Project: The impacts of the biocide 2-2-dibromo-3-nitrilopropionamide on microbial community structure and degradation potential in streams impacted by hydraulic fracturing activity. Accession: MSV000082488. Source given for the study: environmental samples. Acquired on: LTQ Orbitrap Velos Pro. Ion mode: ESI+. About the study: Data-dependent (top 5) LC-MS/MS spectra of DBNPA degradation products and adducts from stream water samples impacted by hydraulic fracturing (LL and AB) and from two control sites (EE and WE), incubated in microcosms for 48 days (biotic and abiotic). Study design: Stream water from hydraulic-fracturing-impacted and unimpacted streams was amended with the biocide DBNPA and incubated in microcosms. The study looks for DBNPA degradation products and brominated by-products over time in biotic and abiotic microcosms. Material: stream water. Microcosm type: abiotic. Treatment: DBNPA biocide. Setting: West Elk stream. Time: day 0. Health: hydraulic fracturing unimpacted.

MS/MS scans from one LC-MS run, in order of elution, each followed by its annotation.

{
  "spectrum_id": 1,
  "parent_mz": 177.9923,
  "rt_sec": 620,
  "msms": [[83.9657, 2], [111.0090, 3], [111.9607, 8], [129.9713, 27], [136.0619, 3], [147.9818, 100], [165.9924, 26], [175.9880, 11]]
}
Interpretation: No confident match or formula.

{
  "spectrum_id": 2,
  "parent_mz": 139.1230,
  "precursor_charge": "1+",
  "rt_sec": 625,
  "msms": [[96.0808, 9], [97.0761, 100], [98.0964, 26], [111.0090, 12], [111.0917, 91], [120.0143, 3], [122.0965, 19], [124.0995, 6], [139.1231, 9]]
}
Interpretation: The ion is C8H15N2+. Confidence 1.00.
Annotated peaks: 139.1231 = precursor; 122.0965 = C8H12N+; 111.0917 = C6H11N2+; 98.0964 = C6H12N+; 97.0761 = C5H9N2+; 96.0808 = C6H10N+

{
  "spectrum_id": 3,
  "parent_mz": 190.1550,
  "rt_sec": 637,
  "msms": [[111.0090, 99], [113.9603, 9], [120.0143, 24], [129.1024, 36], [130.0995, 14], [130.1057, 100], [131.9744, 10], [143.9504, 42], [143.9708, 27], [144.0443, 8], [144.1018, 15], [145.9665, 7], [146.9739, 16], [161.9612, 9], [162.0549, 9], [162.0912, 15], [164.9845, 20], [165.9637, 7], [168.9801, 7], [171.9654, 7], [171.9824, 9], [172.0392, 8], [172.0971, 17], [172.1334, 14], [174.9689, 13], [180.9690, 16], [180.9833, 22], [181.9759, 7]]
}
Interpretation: Unknown.
